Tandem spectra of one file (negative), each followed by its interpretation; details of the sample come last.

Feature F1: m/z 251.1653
251.1653 | 1.00 precursor
191.1445 | 0.02 C13H19O-
207.1757 | 0.01 C14H23O-
57.0345 | 0.01 C3H5O-
233.1550 | 0.01 C15H21O2-
Assignment: The ion is C15H23O3-. Energy setting: 27.5.

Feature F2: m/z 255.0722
255.0722 | 1.00 precursor
75.0087 | 0.60 C2H3O3-
237.0616 | 0.30 C8H13O8-
129.0195 | 0.28 C5H5O4-
59.0138 | 0.25 C2H3O2-
71.0138 | 0.19 C3H3O2-
111.0087 | 0.17 C5H3O3-
89.0246 | 0.13 C3H5O3-
85.0295 | 0.11 C4H5O2-
87.0089 | 0.10 C3H3O3-
101.0243 | 0.10 C4H5O3-
99.0087 | 0.05 C4H3O3-
78.9591 | 0.05
57.0344 | 0.05 C3H5O-
113.0245 | 0.05 C5H5O3-
72.9931 | 0.04 C2HO3-
69.0345 | 0.04 C4H5O-
119.0351 | 0.03 C4H7O4-
83.0138 | 0.03 C4H3O2-
71.0219 | 0.03
Assignment: C8H15O9-; most likely C8H16O9 as [M-H]-. No structure assigned. Energy setting: 27.5.
Structure candidates for C8H16O9 [M-H]-, most likely first: 0.35 2,3,4,5,6,7,8-heptahydroxyoctanoic acid, O=C(O)C(O)C(O)C(O)C(O)C(O)C(O)CO; 0.06 2-[(2R,3S,4R,5R)-1,2,3,4,5,6-hexahydroxyhexoxy]acetic acid, O=C(O)COC(O)C(O)C(O)C(O)C(O)CO; 0.59 other

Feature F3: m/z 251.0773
251.0779 | 1.00 precursor
89.0245 | 0.98 C3H5O3-
59.0138 | 0.50 C2H3O2-
71.0139 | 0.41 C3H3O2-
101.0245 | 0.25 C4H5O3-
85.0296 | 0.18 C4H5O2-
113.0246 | 0.12 C5H5O3-
163.0437 | 0.12
119.0349 | 0.09 C4H7O4-
73.0296 | 0.07 C3H5O2-
145.0329 | 0.07
161.0456 | 0.07 C6H9O5-
72.9931 | 0.07 C2HO3-
80.9652 | 0.06
87.0086 | 0.05 C3H3O3-
88.0407 | 0.05
150.0231 | 0.05
74.9911 | 0.04
Assignment: C9H15O8-; most likely C9H16O8 as [M-H]-. No structure assigned. Energy setting: 27.5.
Structure candidates for C9H16O8 [M-H]-, most likely first: 0.15 CC(OC1OC(CO)C(O)C(O)C1O)C(=O)O (in silico); 0.85 other

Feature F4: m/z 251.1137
71.0138 | 1.00 C3H3O2-
101.0244 | 1.00 C4H5O3-
59.0138 | 0.91 C2H3O2-
85.0295 | 0.56 C4H5O2-
161.0456 | 0.48 C6H9O5-
113.0245 | 0.42 C5H5O3-
73.0295 | 0.36 C3H5O2-
89.0244 | 0.26 C3H5O3-
251.1134 | 0.25 precursor
83.0138 | 0.19 C4H3O2-
99.0088 | 0.14 C4H3O3-
55.0188 | 0.12 C3H3O-
57.0345 | 0.09 C3H5O-
95.0139 | 0.08 C5H3O2-
159.0301 | 0.08
119.0349 | 0.07 C4H7O4-
72.9930 | 0.05 C2HO3-
87.0088 | 0.05 C3H3O3-
58.0058 | 0.04
Assignment: The ion is C10H19O7-. Energy setting: 27.5.

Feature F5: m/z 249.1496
249.1495 | 1.00 precursor
113.0609 | 0.10 C6H9O2-
137.0974 | 0.09 C9H13O-
205.1597 | 0.07 C14H21O-
83.0503 | 0.03 C5H7O-
135.0814 | 0.03 C9H11O-
121.0661 | 0.02 C8H9O-
123.0816 | 0.02 C8H11O-
97.0659 | 0.01 C6H9O-
57.0345 | 0.01 C3H5O-
119.0867 | 0.01 C9H11-
206.1630 | 0.01
71.0140 | 0.01 C3H3O2-
135.1178 | 0.01 C10H15-
138.1002 | 0.01
187.1494 | 0.01 C14H19-
71.0502 | 0.01 C4H7O-
128.9858 | 0.01
71.0199 | 0.01
205.1234 | 0.01 C13H17O2-
209.0500 | 0.01
Assignment: The ion is C15H21O3-. Energy setting: 27.5.

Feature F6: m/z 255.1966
255.1964 | 1.00 precursor
221.1547 | 0.28 C14H21O2-
179.1441 | 0.10 C12H19O-
219.1753 | 0.05 C15H23O-
57.0345 | 0.04 C3H5O-
237.1858 | 0.04 C15H25O2-
222.1580 | 0.02
203.1443 | 0.02 C14H19O-
197.1548 | 0.02 C12H21O2-
195.1392 | 0.01 C12H19O2-
239.1651 | 0.01 C14H23O3-
Assignment: C15H27O3-; most likely C15H28O3 as [M-H]-. No structure assigned. Energy setting: 27.5.
Structure candidates for C15H28O3 [M-H]-, most likely first: 0.19 1alpha,6beta,11-eudesmanetriol, CC1CCC(O)C2(C)CCC(C(C)(C)O)C(O)C12; 0.07 CC1CCC2C(C1O)C(C(C)(C)O)CCC2(C)O; 0.04 CC(C)(O)C1CC2C(C)(O)CCCC2(C)CC1O; 0.03 CC(C)(O)C1CC2C(CCCC2(C)O)C(C)(O)C1; 0.67 other

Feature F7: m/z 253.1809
253.1809 | 1.00 precursor
73.0295 | 0.34 C3H5O2-
219.1389 | 0.15 C14H19O2-
179.1441 | 0.13 C12H19O-
59.0138 | 0.13 C2H3O2-
235.1705 | 0.09 C15H23O2-
209.1550 | 0.08 C13H21O2-
233.1537 | 0.05
237.1498 | 0.05 C14H21O3-
191.1444 | 0.04 C13H19O-
251.1644 | 0.04
71.0138 | 0.04 C3H3O2-
177.1283 | 0.03 C12H17O-
217.1593 | 0.02 C15H21O-
193.0715 | 0.02
221.1547 | 0.02 C14H21O2-
57.0345 | 0.02 C3H5O-
58.0059 | 0.02
189.1280 | 0.02 C13H17O-
235.1334 | 0.02
195.1391 | 0.02 C12H19O2-
71.0501 | 0.01 C4H7O-
Assignment: The ion is C15H25O3-. Energy setting: 27.5.

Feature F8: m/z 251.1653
251.1652 | 1.00 precursor
205.1597 | 0.08 C14H21O-
207.1749 | 0.02
70.0844 | 0.01
189.1650 | 0.01 C14H21-
206.1624 | 0.01
Assignment: The ion is C15H23O3-. Energy setting: 27.5.

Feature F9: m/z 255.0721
255.0725 | 1.00 precursor
75.0088 | 0.66 C2H3O3-
129.0195 | 0.35 C5H5O4-
59.0138 | 0.29 C2H3O2-
237.0616 | 0.28 C8H13O8-
71.0139 | 0.21 C3H3O2-
111.0088 | 0.17 C5H3O3-
89.0245 | 0.14 C3H5O3-
87.0088 | 0.12 C3H3O3-
101.0244 | 0.11 C4H5O3-
85.0296 | 0.10 C4H5O2-
72.9931 | 0.07 C2HO3-
57.0345 | 0.07 C3H5O-
167.0390 | 0.06
113.0247 | 0.05 C5H5O3-
168.0124 | 0.05
69.0346 | 0.05 C4H5O-
121.0656 | 0.05
119.0351 | 0.05 C4H7O4-
99.0089 | 0.04 C4H3O3-
140.8999 | 0.04
89.0068 | 0.04
Assignment: C8H15O9-; most likely C8H16O9 as [M-H]-. No structure assigned. Likely class: Organooxygen compounds. Energy setting: 27.5.
Structure candidates for C8H16O9 [M-H]-, most likely first: 0.35 2,3,4,5,6,7,8-heptahydroxyoctanoic acid, O=C(O)C(O)C(O)C(O)C(O)C(O)C(O)CO; 0.06 2-[(2R,3S,4R,5R)-1,2,3,4,5,6-hexahydroxyhexoxy]acetic acid, O=C(O)COC(O)C(O)C(O)C(O)C(O)CO; 0.59 other

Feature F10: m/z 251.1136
71.0138 | 1.00 C3H3O2-
101.0244 | 0.87 C4H5O3-
59.0138 | 0.67 C2H3O2-
85.0295 | 0.52 C4H5O2-
161.0457 | 0.47 C6H9O5-
113.0245 | 0.42 C5H5O3-
73.0295 | 0.35 C3H5O2-
251.1135 | 0.28 precursor
89.0244 | 0.18 C3H5O3-
83.0140 | 0.16 C4H3O2-
99.0087 | 0.14 C4H3O3-
55.0188 | 0.08 C3H3O-
159.0298 | 0.08
57.0345 | 0.07 C3H5O-
95.0138 | 0.07 C5H3O2-
70.0795 | 0.06
87.0089 | 0.04 C3H3O3-
119.0348 | 0.04
72.9931 | 0.04 C2HO3-
Assignment: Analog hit: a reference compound | CCCCCOC1(CO)OCC(O)C(O)C1O | [M-H]- | delta +1.9793 | +O -CH2. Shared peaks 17, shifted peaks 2. Formula C10H20O7, [M-H]-. Energy setting: 27.5.

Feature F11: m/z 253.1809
253.1809 | 1.00 precursor
179.1442 | 0.79 C12H19O-
73.0295 | 0.34 C3H5O2-
59.0138 | 0.13 C2H3O2-
235.1701 | 0.10 C15H23O2-
219.1387 | 0.08 C14H19O2-
209.1541 | 0.05
233.1553 | 0.05
69.0347 | 0.04 C4H5O-
83.0502 | 0.04 C5H7O-
251.1648 | 0.04
191.1433 | 0.04
217.1598 | 0.03 C15H21O-
Assignment: The ion is C15H25O3-. Likely class: Prenol lipids. Energy setting: 27.5.

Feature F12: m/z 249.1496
249.1496 | 1.00 precursor
205.1595 | 0.05 C14H21O-
203.1437 | 0.03 C14H19O-
189.1287 | 0.03 C13H17O-
135.0820 | 0.02 C9H11O-
231.1386 | 0.02
57.0344 | 0.02 C3H5O-
205.1235 | 0.02 C13H17O2-
187.1125 | 0.01 C13H15O-
81.0347 | 0.01 C5H5O-
161.0986 | 0.01
127.0400 | 0.01 C6H7O3-
187.1486 | 0.01
Assignment: The ion is C15H21O3-. Likely class: Prenol lipids. Energy setting: 27.5.

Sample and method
Organism listed for the study: Laurus nobilis
Mass spectrometer: Q Exactive
Project: Reference metabolome of Laurus nobilis, several tissues, redundant spectra removed
